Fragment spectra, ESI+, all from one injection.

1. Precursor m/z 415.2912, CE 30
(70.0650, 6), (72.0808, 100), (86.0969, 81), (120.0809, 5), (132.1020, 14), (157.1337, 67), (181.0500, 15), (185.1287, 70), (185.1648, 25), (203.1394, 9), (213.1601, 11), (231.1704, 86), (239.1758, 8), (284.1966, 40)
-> C20H39N4O5+; most likely C20H38N4O5 as [M+H]+. No structure assigned. Likely class: Polypeptides. (p = 0.99). Retention time: 9.4 min.
Peak formulas, by exact mass: 70.0650: C4H8N+; 72.0808: C4H10N+; 86.0969: C5H12N+; 120.0809: C8H10N+; 132.1020: C6H14NO2+; 157.1337: C8H17N2O+; 185.1287: C9H17N2O2+; 185.1648: C10H21N2O+; 203.1394: C9H19N2O3+; 213.1601: C11H21N2O2+; 231.1704: C11H23N2O3+; 239.1758: C13H23N2O2+; 284.1966: C14H26N3O3+
Candidates for C20H38N4O5 [M+H]+, with the chance of each: CCC(C)C(NC(=O)C(NC(=O)C(NC(=O)C(C)N)C(C)CC)C(C)C)C(=O)O (in silico): 0.07; CCC(C)C(NC(=O)C(C)N)C(=O)NC(C(=O)NC(CC(C)C)C(=O)O)C(C)C (in silico): 0.03; none of these: 0.90

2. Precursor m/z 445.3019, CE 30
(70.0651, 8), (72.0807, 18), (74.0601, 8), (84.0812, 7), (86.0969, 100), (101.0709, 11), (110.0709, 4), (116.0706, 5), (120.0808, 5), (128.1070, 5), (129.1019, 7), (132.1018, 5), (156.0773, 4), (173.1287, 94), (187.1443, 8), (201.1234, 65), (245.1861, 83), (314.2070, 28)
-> C21H41N4O6+; most likely C21H40N4O6 as [M+H]+. No structure assigned. (p = 0.99). Retention time: 9.4 min.
Peak formulas, by exact mass: 70.0651: C4H8N+; 72.0807: C4H10N+; 74.0601: C3H8NO+; 84.0812: C5H10N+; 86.0969: C5H12N+; 101.0709: C4H9N2O+; 110.0709: C5H8N3+; 116.0706: C5H10NO2+; 120.0808: C8H10N+; 128.1070: C7H14NO+; 129.1019: C6H13N2O+; 132.1018: C6H14NO2+; 156.0773: C6H10N3O2+; 173.1287: C8H17N2O2+; 187.1443: C9H19N2O2+; 201.1234: C9H17N2O3+; 245.1861: C12H25N2O3+; 314.2070: C15H28N3O4+

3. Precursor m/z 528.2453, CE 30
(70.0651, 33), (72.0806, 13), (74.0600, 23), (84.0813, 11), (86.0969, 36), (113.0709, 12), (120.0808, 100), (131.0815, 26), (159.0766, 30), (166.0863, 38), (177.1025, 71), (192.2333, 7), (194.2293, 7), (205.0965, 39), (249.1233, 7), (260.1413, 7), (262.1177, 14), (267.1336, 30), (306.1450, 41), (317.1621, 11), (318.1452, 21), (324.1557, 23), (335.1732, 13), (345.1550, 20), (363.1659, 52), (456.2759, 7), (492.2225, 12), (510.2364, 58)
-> C26H34N5O7+; most likely C26H33N5O7 as [M+H]+. No structure assigned. Likely class: Polypeptides. (p = 0.96). Retention time: 9.4 min.
Peak formulas, by exact mass: 70.0651: C4H8N+; 72.0806: C4H10N+; 74.0600: C3H8NO+; 84.0813: C5H10N+; 86.0969: C5H12N+; 113.0709: C5H9N2O+; 120.0808: C8H10N+; 131.0815: C5H11N2O2+; 159.0766: C6H11N2O3+; 166.0863: C9H12NO2+; 177.1025: C10H13N2O+; 205.0965: C11H13N2O2+; 249.1233: C13H17N2O3+; 267.1336: C13H19N2O4+; 306.1450: C15H20N3O4+; 318.1452: C16H20N3O4+; 324.1557: C15H22N3O5+; 345.1550: C17H21N4O4+; 363.1659: C17H23N4O5+; 510.2364: C26H32N5O6+ (loss of H2O)
Candidates for C26H33N5O7 [M+H]+, with the chance of each: CC(O)C(NC(=O)CNC(=O)C(Cc1ccccc1)NC(=O)CN)C(=O)NC(Cc1ccccc1)C(=O)O (in silico): 0.17; none of these: 0.83

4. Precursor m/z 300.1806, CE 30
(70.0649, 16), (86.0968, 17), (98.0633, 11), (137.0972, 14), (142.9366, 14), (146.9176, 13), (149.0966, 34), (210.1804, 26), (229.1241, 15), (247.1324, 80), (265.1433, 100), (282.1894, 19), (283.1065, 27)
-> The ion is C15H26NO5+. (p = 0.91). Retention time: 9.4 min.
Peak formulas, by exact mass: 137.0972: C9H13O+; 149.0966: C10H13O+; 247.1324: C15H19O3+ (loss of 2 H2O + NH3); 265.1433: C15H21O4+ (loss of H2O + NH3)
Candidates for C15H22O5 [M+NH4]+, with the chance of each: Hymenoxon, C=C1C(=O)OC2CC(C)C3CC(O)OC(O)C3(C)CC12: 0.34; CC1CC(O)C2C(=O)C3C(O)CC(O)CC3C(=O)C2C1: 0.05; none of these: 0.61

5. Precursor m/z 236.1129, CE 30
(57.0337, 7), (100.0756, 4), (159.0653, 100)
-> The ion is C9H18NO6+. (p = 1.00). Retention time: 9.4 min.
Peak formulas, by exact mass: 57.0337: C3H5O+; 159.0653: C7H11O4+ (loss of C2H7NO2)

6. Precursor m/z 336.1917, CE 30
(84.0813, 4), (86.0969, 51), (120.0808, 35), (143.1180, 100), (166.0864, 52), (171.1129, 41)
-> C17H26N3O4+; most likely C17H25N3O4 as [M+H]+. No structure assigned. (p = 1.00). Retention time: 9.4 min.
Peak formulas, by exact mass: 84.0813: C5H10N+; 86.0969: C5H12N+; 120.0808: C8H10N+; 143.1180: C7H15N2O+; 166.0864: C9H12NO2+; 171.1129: C8H15N2O2+
Candidates for C17H25N3O4 [M+H]+, with the chance of each: Gly-Leu-Phe, CC(C)CC(NC(=O)CN)C(=O)NC(Cc1ccccc1)C(=O)O: 0.20; Leu-Gly-Phe, CC(C)CC(N)C(=O)NCC(=O)NC(Cc1ccccc1)C(=O)O: 0.05; Val-Ala-Phe, CC(NC(=O)C(N)C(C)C)C(=O)NC(Cc1ccccc1)C(=O)O: 0.04; none of these: 0.71

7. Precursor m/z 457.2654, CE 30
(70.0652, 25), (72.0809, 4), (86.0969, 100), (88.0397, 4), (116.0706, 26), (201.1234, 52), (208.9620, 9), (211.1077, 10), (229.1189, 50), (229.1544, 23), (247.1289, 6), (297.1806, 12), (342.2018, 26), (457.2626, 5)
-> C21H37N4O7+; most likely C21H36N4O7 as [M+H]+. No structure assigned. (p = 0.98). Retention time: 9.4 min.
Peak formulas, by exact mass: 70.0652: C4H8N+; 72.0809: C4H10N+; 86.0969: C5H12N+; 88.0397: C3H6NO2+; 116.0706: C5H10NO2+; 201.1234: C9H17N2O3+; 211.1077: C10H15N2O3+; 229.1189: C10H17N2O4+; 229.1544: C11H21N2O3+; 247.1289: C10H19N2O5+; 297.1806: C15H25N2O4+; 342.2018: C16H28N3O5+; 457.2626: C21H37N4O7+ precursor

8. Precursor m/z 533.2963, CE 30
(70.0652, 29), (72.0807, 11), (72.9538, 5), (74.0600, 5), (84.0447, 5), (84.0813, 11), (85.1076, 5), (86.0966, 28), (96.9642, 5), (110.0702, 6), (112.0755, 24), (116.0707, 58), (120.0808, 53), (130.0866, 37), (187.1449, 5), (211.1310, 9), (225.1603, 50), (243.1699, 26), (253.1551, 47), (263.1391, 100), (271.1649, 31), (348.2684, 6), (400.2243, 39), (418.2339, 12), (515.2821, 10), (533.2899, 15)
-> C27H41N4O7+; most likely C27H40N4O7 as [M+H]+. No structure assigned. (p = 0.95). Retention time: 9.5 min.
Peak formulas, by exact mass: 70.0652: C4H8N+; 72.0807: C4H10N+; 74.0600: C3H8NO+; 84.0447: C4H6NO+; 84.0813: C5H10N+; 86.0966: C5H12N+; 112.0755: C6H10NO+; 116.0707: C5H10NO2+; 120.0808: C8H10N+; 130.0866: C6H12NO2+; 187.1449: C9H19N2O2+; 225.1603: C12H21N2O2+; 243.1699: C12H23N2O3+; 253.1551: C13H21N2O3+; 263.1391: C14H19N2O3+; 271.1649: C13H23N2O4+; 348.2684: C25H34N+; 400.2243: C22H30N3O4+; 418.2339: C22H32N3O5+

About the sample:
Instrument: Thermo Q Exactive Orbitrap
Run type: pooled QC
Sample metadata: material: Feces; chromatography: Reversed phase; Thermo Hypersil GOLD aQ (100 x 2.1mm,1.9um)
Project: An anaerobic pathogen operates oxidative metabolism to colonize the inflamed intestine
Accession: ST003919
